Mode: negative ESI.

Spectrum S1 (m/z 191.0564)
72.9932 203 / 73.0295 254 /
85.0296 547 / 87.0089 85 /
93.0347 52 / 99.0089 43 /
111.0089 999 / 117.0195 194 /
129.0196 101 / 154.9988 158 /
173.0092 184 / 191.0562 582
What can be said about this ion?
The ion is C7H11O6-. Confidence 1.00. Energy setting: 27.5.
Assigned peaks: 72.9932 = C2HO3- (loss of C5H10O3); 73.0295 = C3H5O2- (loss of C4H6O4); 85.0296 = C4H5O2- (loss of C3H6O4); 87.0089 = C3H3O3- (loss of C4H8O3); 93.0347 = C6H5O- (loss of CH6O5); 99.0089 = C4H3O3- (loss of C3H8O3); 111.0089 = C5H3O3- (loss of C2H8O3); 117.0195 = C4H5O4- (loss of C3H6O2); 129.0196 = C5H5O4- (loss of C2H6O2); 191.0562 = C7H11O6- precursor

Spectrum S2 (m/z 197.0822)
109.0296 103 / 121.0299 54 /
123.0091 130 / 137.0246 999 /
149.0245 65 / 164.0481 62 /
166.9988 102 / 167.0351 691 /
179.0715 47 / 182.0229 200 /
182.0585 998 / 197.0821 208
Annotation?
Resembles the [M-H]- spectrum of 3',5'-Dimethoxy-4'-hydroxyacetophenone (COc1cc(C(C)=O)cc(OC)c1O, m/z 195.0663); the precursor differs by +H2. (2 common, 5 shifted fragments) Ion C10H13O4-, neutral C10H14O4. The formula is firmer than the structure. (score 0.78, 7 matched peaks). Energy setting: 27.5.
Assigned peaks: 109.0296 = C6H5O2- (loss of C4H8O2); 137.0246 = C7H5O3- (loss of C3H8O); 167.0351 = C8H7O4- (loss of C2H6); 182.0585 = C9H10O4-•; 197.0821 = C10H13O4- precursor

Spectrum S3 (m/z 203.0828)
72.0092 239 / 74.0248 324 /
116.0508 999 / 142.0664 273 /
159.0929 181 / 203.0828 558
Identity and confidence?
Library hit: Tryptophan; C11H12N2O2; [M-H]-; c12ccccc1c(CC(N)C(=O)O)c[nH]2. Belongs to Indoles and derivatives. Energy setting: 27.5.
Assigned peaks: 72.0092 = C2H2NO2- (loss of C9H9N); 74.0248 = C2H4NO2- glycinate; 116.0508 = C8H6N- (loss of C3H5NO2); 142.0664 = C10H8N- (loss of CH3NO2); 159.0929 = C10H11N2- (loss of CO2); 203.0828 = C11H11N2O2- precursor

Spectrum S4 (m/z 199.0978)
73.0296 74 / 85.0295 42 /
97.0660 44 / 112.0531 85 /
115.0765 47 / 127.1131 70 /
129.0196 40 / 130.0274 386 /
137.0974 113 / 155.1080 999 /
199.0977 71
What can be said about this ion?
Ion C10H15O4-, likely [M-H]- of C10H16O4; structure open. Confidence 0.99. Energy setting: 27.5.
Assigned peaks: 73.0296 = C3H5O2- (loss of C7H10O2); 85.0295 = C4H5O2- (loss of C6H10O2); 97.0660 = C6H9O- (loss of C4H6O3); 115.0765 = C6H11O2- (loss of C4H4O2); 127.1131 = C8H15O- (loss of C2O3); 129.0196 = C5H5O4- (loss of C5H10); 137.0974 = C9H13O- (loss of CH2O3); 155.1080 = C9H15O2- (loss of CO2); 199.0977 = C10H15O4- precursor

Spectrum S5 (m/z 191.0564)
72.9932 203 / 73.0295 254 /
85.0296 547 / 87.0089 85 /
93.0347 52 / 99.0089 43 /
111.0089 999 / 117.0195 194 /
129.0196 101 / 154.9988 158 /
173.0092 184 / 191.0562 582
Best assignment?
The ion is C7H11O6-. Confidence 1.00. Energy setting: 27.5.
Assigned peaks: 72.9932 = C2HO3- (loss of C5H10O3); 73.0295 = C3H5O2- (loss of C4H6O4); 85.0296 = C4H5O2- (loss of C3H6O4); 87.0089 = C3H3O3- (loss of C4H8O3); 93.0347 = C6H5O- (loss of CH6O5); 99.0089 = C4H3O3- (loss of C3H8O3); 111.0089 = C5H3O3- (loss of C2H8O3); 117.0195 = C4H5O4- (loss of C3H6O2); 129.0196 = C5H5O4- (loss of C2H6O2); 191.0562 = C7H11O6- precursor

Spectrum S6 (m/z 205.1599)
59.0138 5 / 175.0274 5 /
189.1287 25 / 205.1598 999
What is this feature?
Ion C14H21O-, likely [M-H]- of C14H22O; structure open. Confidence 0.98. Energy setting: 27.5.
Candidates for C14H22O [M-H]-, with the chance of each: 2,6-Di-tert-butylphenol, CC(C)(C)c1cccc(C(C)(C)C)c1O (0.28); 2,4-di-tert-Butylphenol, CC(C)(C)c1ccc(O)c(C(C)(C)C)c1 (0.06); 2,5-Di-tert-butylphenol, CC(C)(C)c1ccc(C(C)(C)C)c(O)c1 (0.05); none of these (0.61)
Assigned peaks: 189.1287 = C13H17O- (loss of CH4); 205.1598 = C14H21O- precursor

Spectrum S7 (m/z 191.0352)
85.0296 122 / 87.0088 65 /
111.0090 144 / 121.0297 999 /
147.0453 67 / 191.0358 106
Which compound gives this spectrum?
Ion C10H7O4-, likely [M-H]- of C10H8O4; structure open. Confidence 0.96. Energy setting: 27.5.
Assigned peaks: 87.0088 = C3H3O3- (loss of C7H4O); 111.0090 = C5H3O3- (loss of C5H4O); 121.0297 = C7H5O2- (loss of C3H2O2); 147.0453 = C9H7O2- (loss of CO2); 191.0358 = C10H7O4- precursor

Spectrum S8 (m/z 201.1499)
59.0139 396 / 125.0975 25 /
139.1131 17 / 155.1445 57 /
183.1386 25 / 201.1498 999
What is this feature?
The ion is C11H21O3-. Confidence 1.00. Energy setting: 27.5.
Assigned peaks: 59.0139 = C2H3O2- (loss of C9H18O); 125.0975 = C8H13O- (loss of C3H8O2); 139.1131 = C9H15O- (loss of C2H6O2); 155.1445 = C10H19O- (loss of CH2O2); 183.1386 = C11H19O2- (loss of H2O); 201.1498 = C11H21O3- precursor

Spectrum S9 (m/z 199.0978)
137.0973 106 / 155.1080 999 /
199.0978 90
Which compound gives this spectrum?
Ion C10H15O4-, likely [M-H]- of C10H16O4; structure open. Confidence 0.98. Energy setting: 27.5.
Candidates for C10H16O4 [M-H]-, with the chance of each: 2,7-dimethyloct-4-enedioic acid, CC(CC=CCC(C)C(=O)O)C(=O)O (0.11); 2,6R-Dimethyl-2E-octen-1,8-dioic acid, CC(=CCCC(C)CC(=O)O)C(=O)O (0.07); none of these (0.82)
Assigned peaks: 137.0973 = C9H13O- (loss of CH2O3); 155.1080 = C9H15O2- (loss of CO2); 199.0978 = C10H15O4- precursor

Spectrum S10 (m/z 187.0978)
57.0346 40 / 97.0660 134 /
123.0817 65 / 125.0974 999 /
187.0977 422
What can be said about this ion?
Azelaic acid, C9H16O4, [M-H]-, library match (level 2). SMILES O=C(O)CCCCCCCC(=O)O Isomers are not excluded. (Fatty Acyls). Energy setting: 27.5.
Assigned peaks: 57.0346 = C3H5O- (loss of C6H10O3); 97.0660 = C6H9O- (loss of C3H6O3); 123.0817 = C8H11O- (loss of CH2O2 + H2O); 125.0974 = C8H13O- (loss of CH2O3); 187.0977 = C9H15O4- precursor

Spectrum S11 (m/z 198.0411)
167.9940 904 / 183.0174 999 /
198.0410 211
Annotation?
Ion C8H8NO5-, likely [M-H]- of C8H9NO5; structure open. Confidence 0.98. Energy setting: 27.5.
Candidates for C8H9NO5 [M-H]-, with the chance of each: 2,6-dimethoxy-4-nitrophenol, COc1cc([N+](=O)[O-])cc(OC)c1O (0.10); 2,3-dimethoxy-4-nitrophenol, COc1c(O)ccc([N+](=O)[O-])c1OC (0.03); none of these (0.87)
Assigned peaks: 183.0174 = C7H5NO5-•; 198.0410 = C8H8NO5- precursor

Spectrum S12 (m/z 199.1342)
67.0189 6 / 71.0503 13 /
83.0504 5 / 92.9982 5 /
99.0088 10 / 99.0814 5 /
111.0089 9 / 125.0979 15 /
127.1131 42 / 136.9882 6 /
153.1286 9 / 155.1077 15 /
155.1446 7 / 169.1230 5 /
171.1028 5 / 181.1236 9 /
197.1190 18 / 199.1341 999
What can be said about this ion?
The ion is C11H19O3-. Confidence 1.00. Energy setting: 27.5.
Assigned peaks: 67.0189 = C4H3O- (loss of C7H16O2); 71.0503 = C4H7O- (loss of C7H12O2); 83.0504 = C5H7O- (loss of C6H12O2); 99.0088 = C4H3O3- (loss of C7H16); 99.0814 = C6H11O- (loss of C5H8O2); 125.0979 = C8H13O- (loss of C3H6O2); 127.1131 = C8H15O- (loss of C3H4O2); 153.1286 = C10H17O- (loss of CH2O2); 155.1077 = C9H15O2- (loss of C2H4O); 155.1446 = C10H19O- (loss of CO2); 169.1230 = C10H17O2- (loss of CH2O); 171.1028 = C9H15O3- (loss of C2H4); 181.1236 = C11H17O2- (loss of H2O); 199.1341 = C11H19O3- precursor

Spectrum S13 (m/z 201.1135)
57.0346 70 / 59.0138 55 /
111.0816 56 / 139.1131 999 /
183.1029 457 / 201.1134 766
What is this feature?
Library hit: Sebacic acid; C10H18O4; [M-H]-; O=C(O)CCCCCCCCC(=O)O. In shorthand, FA 10:1;O2. Belongs to Fatty Acyls. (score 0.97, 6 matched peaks). Energy setting: 27.5.
Assigned peaks: 57.0346 = C3H5O- (loss of C7H12O3); 111.0816 = C7H11O- (loss of C3H6O3); 139.1131 = C9H15O- (loss of CH2O3); 183.1029 = C10H15O3- (loss of H2O); 201.1134 = C10H17O4- precursor

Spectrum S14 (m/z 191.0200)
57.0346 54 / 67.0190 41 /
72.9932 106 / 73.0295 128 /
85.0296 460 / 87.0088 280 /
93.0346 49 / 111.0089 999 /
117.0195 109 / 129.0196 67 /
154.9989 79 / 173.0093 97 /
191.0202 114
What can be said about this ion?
C6H8O7, seen as [M-H]-; assigned to Citric acid, O=C(O)CC(O)(CC(=O)O)C(=O)O. Class: Carboxylic acids and derivatives. Confidence 0.91. Energy setting: 27.5.
Candidates for C6H8O7 [M-H]-, with the chance of each: Citric acid, O=C(O)CC(O)(CC(=O)O)C(=O)O (0.91); none of these (0.09)
Assigned peaks: 57.0346 = C3H5O- (loss of C3H2O6); 67.0190 = C4H3O- (loss of C2H4O6); 72.9932 = C2HO3- (loss of C4H6O4); 73.0295 = C3H5O2- (loss of C3H2O5); 85.0296 = C4H5O2- (loss of C2H2O5); 87.0088 = C3H3O3- (loss of C3H4O4); 111.0089 = C5H3O3- (loss of CH4O4); 117.0195 = C4H5O4- (loss of C2H2O3); 129.0196 = C5H5O4- (loss of CH2O3); 173.0093 = C6H5O6- (loss of H2O); 191.0202 = C6H7O7- precursor

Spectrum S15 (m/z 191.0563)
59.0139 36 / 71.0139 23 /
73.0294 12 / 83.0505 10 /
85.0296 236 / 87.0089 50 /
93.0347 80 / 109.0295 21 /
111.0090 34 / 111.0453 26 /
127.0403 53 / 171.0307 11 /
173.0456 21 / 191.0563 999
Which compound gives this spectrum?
Putatively Quinic acid (C7H12O6, [M-H]-): OC1CC(O)(C(=O)O)CC(O)C1O. Class: Organooxygen compounds. Energy setting: 27.5.
Assigned peaks: 59.0139 = C2H3O2- acetate or sugar cross-ring ion; 71.0139 = C3H3O2- (loss of C4H8O4); 73.0294 = C3H5O2- (loss of C4H6O4); 83.0505 = C5H7O- (loss of C2H4O5); 85.0296 = C4H5O2- (loss of C3H6O4); 87.0089 = C3H3O3- (loss of C4H8O3); 93.0347 = C6H5O- (loss of CH6O5); 109.0295 = C6H5O2- (loss of CH6O4); 111.0453 = C6H7O2- (loss of CH4O4); 127.0403 = C6H7O3- (loss of CH2O2 + H2O); 173.0456 = C7H9O5- (loss of H2O); 191.0563 = C7H11O6- precursor

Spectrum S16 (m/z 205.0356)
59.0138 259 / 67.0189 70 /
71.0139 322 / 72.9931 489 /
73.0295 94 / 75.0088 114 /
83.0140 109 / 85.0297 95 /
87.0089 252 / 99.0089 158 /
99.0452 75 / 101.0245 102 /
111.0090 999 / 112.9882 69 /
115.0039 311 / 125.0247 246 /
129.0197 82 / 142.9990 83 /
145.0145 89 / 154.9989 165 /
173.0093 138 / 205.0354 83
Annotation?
Ion C7H9O7-, likely [M-H]- of C7H10O7; structure open. Confidence 0.97. Energy setting: 27.5.
Assigned peaks: 59.0138 = C2H3O2- (loss of C5H6O5); 67.0189 = C4H3O- (loss of C3H6O6); 71.0139 = C3H3O2- (loss of C4H6O5); 72.9931 = C2HO3- (loss of C5H8O4); 73.0295 = C3H5O2- (loss of C4H4O5); 75.0088 = C2H3O3- (loss of C5H6O4); 83.0140 = C4H3O2- (loss of C3H6O5); 85.0297 = C4H5O2- (loss of C3H4O5); 87.0089 = C3H3O3- (loss of C4H6O4); 99.0089 = C4H3O3- (loss of C3H6O4); 99.0452 = C5H7O2- (loss of C2H2O5); 101.0245 = C4H5O3- (loss of C3H4O4); 111.0090 = C5H3O3- (loss of C2H6O4); 112.9882 = C4HO4- (loss of C3H8O3); 115.0039 = C4H3O4- (loss of C3H6O3); 125.0247 = C6H5O3- (loss of CH4O4); 129.0197 = C5H5O4- (loss of C2H4O3); 142.9990 = C5H3O5- (loss of C2H6O2); 145.0145 = C5H5O5- (loss of C2H4O2); 173.0093 = C6H5O6- (loss of CH4O); 205.0354 = C7H9O7- precursor

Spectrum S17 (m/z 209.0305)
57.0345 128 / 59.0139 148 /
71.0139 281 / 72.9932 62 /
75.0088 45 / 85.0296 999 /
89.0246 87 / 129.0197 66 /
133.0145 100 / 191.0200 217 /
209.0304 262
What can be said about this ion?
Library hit: Mucic acid; C6H10O8; [M-H]-; O=C(O)C(O)C(O)C(O)C(O)C(=O)O. Stereochemistry is not determined. Class: Organooxygen compounds. Energy setting: 27.5.
Assigned peaks: 57.0345 = C3H5O- (loss of C3H4O7); 59.0139 = C2H3O2- acetate or sugar cross-ring ion; 71.0139 = C3H3O2- (loss of C3H6O6); 72.9932 = C2HO3- (loss of C4H8O5); 75.0088 = C2H3O3- (loss of C4H6O5); 85.0296 = C4H5O2- (loss of C2H4O6); 89.0246 = C3H5O3- (loss of C3H4O5); 129.0197 = C5H5O4- (loss of CH4O4); 133.0145 = C4H5O5- (loss of C2H4O3); 191.0200 = C6H7O7- (loss of H2O); 209.0304 = C6H9O8- precursor

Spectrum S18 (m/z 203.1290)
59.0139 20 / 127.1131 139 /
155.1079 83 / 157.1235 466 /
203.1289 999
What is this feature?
The ion is C10H19O4-. Confidence 1.00. Energy setting: 27.5.
Assigned peaks: 59.0139 = C2H3O2- (loss of C8H16O2); 127.1131 = C8H15O- (loss of C2H4O3); 155.1079 = C9H15O2- (loss of CH4O2); 157.1235 = C9H17O2- (loss of CH2O2); 203.1289 = C10H19O4- precursor

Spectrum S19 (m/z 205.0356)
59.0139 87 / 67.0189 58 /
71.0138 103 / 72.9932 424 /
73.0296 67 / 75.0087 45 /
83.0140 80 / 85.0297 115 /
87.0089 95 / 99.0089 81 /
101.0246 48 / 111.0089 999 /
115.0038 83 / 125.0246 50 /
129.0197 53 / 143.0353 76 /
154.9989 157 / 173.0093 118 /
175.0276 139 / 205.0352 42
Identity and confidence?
Ion C7H9O7-, likely [M-H]- of C7H10O7; structure open. Class: Carboxylic acids and derivatives. Confidence 0.96. Energy setting: 27.5.
Assigned peaks: 59.0139 = C2H3O2- (loss of C5H6O5); 67.0189 = C4H3O- (loss of C3H6O6); 71.0138 = C3H3O2- (loss of C4H6O5); 72.9932 = C2HO3- (loss of C5H8O4); 73.0296 = C3H5O2- (loss of C4H4O5); 75.0087 = C2H3O3- (loss of C5H6O4); 83.0140 = C4H3O2- (loss of C3H6O5); 85.0297 = C4H5O2- (loss of C3H4O5); 87.0089 = C3H3O3- (loss of C4H6O4); 99.0089 = C4H3O3- (loss of C3H6O4); 101.0246 = C4H5O3- (loss of C3H4O4); 111.0089 = C5H3O3- (loss of C2H6O4); 115.0038 = C4H3O4- (loss of C3H6O3); 125.0246 = C6H5O3- (loss of CH4O4); 129.0197 = C5H5O4- (loss of C2H4O3); 143.0353 = C6H7O4- (loss of CH2O3); 173.0093 = C6H5O6- (loss of CH4O); 205.0352 = C7H9O7- precursor

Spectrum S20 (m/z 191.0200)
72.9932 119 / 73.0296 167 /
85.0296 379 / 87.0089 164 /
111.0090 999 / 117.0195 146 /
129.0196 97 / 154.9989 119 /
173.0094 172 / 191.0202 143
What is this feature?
C6H8O7, seen as [M-H]-; assigned to Citric acid, O=C(O)CC(O)(CC(=O)O)C(=O)O. Class: Carboxylic acids and derivatives. Confidence 0.90. Energy setting: 27.5.
Candidates for C6H8O7 [M-H]-, with the chance of each: Citric acid, O=C(O)CC(O)(CC(=O)O)C(=O)O (0.90); none of these (0.10)
Assigned peaks: 72.9932 = C2HO3- (loss of C4H6O4); 73.0296 = C3H5O2- (loss of C3H2O5); 85.0296 = C4H5O2- (loss of C2H2O5); 87.0089 = C3H3O3- (loss of C3H4O4); 111.0090 = C5H3O3- (loss of CH4O4); 117.0195 = C4H5O4- (loss of C2H2O3); 129.0196 = C5H5O4- (loss of CH2O3); 173.0094 = C6H5O6- (loss of H2O); 191.0202 = C6H7O7- precursor

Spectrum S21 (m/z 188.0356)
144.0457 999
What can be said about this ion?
Ion C10H6NO3-, likely [M-H]- of C10H7NO3; structure open. Confidence 0.99. Energy setting: 27.5.
Candidates for C10H7NO3 [M-H]-, with the chance of each: Kynurenic acid, O=C(O)c1cc(=O)c2ccccc2[nH]1 (0.36); 4-oxo-1H-quinoline-3-carboxylic acid, O=C(O)c1cnc2ccccc2c1O (0.04); none of these (0.60)
Assigned peaks: 144.0457 = C9H6NO- (loss of CO2)

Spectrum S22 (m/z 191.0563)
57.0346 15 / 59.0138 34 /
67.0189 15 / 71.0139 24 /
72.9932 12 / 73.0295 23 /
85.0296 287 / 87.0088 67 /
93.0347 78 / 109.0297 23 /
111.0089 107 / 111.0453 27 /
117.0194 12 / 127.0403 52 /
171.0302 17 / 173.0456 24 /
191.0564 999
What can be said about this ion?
[M-H]- of Quinic acid (C7H12O6); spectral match. O=C(O)C1(O)CC(O)C(O)C(O)C1. Belongs to Organooxygen compounds. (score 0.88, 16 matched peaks). Energy setting: 27.5.
Assigned peaks: 59.0138 = C2H3O2- acetate or sugar cross-ring ion; 67.0189 = C4H3O- (loss of C3H8O5); 71.0139 = C3H3O2- (loss of C4H8O4); 73.0295 = C3H5O2- (loss of C4H6O4); 85.0296 = C4H5O2- (loss of C3H6O4); 87.0088 = C3H3O3- (loss of C4H8O3); 93.0347 = C6H5O- (loss of CH6O5); 109.0297 = C6H5O2- (loss of CH6O4); 111.0453 = C6H7O2- (loss of CH4O4); 127.0403 = C6H7O3- (loss of CH2O2 + H2O); 173.0456 = C7H9O5- (loss of H2O); 191.0564 = C7H11O6- precursor

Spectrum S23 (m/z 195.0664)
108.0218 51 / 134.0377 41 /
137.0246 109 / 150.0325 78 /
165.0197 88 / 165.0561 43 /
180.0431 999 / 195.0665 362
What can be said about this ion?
The ion is C10H11O4-. Confidence 1.00. Energy setting: 27.5.
Assigned peaks: 137.0246 = C7H5O3- (loss of C3H6O); 165.0197 = C8H5O4- (loss of C2H6); 165.0561 = C9H9O3- (loss of CH2O); 180.0431 = C9H8O4-•; 195.0665 = C10H11O4- precursor

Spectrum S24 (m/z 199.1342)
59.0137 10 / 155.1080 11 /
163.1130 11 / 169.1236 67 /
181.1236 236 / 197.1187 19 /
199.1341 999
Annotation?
The ion is C11H19O3-. Confidence 1.00. Energy setting: 27.5.
Assigned peaks: 59.0137 = C2H3O2- (loss of C9H16O); 155.1080 = C9H15O2- (loss of C2H4O); 163.1130 = C11H15O- (loss of 2 H2O); 169.1236 = C10H17O2- (loss of CH2O); 181.1236 = C11H17O2- (loss of H2O); 199.1341 = C11H19O3- precursor

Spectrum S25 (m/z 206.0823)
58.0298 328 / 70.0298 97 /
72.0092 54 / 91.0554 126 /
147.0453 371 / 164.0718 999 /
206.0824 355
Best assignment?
Level 2: N-acetylphenylalanine | C11H13NO3 | [M-H]- | CC(=O)NC(Cc1ccccc1)C(=O)O. (Organic acids and derivatives / Carboxylic acids and derivatives). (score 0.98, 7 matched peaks). Energy setting: 27.5.
Assigned peaks: 58.0298 = C2H4NO- (loss of C9H8O2); 70.0298 = C3H4NO- (loss of C8H8O2); 72.0092 = C2H2NO2- (loss of C9H10O); 91.0554 = C7H7- (loss of C4H5NO3); 147.0453 = C9H7O2- (loss of C2H5NO); 164.0718 = C9H10NO2- (loss of C2H2O); 206.0824 = C11H12NO3- precursor

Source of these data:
Species named by the depositors: Phyllostachys edulis
Instrument: Q Exactive
Dataset: Reference metabolome of Phyllostachys edulis, several tissues, redundant spectra removed
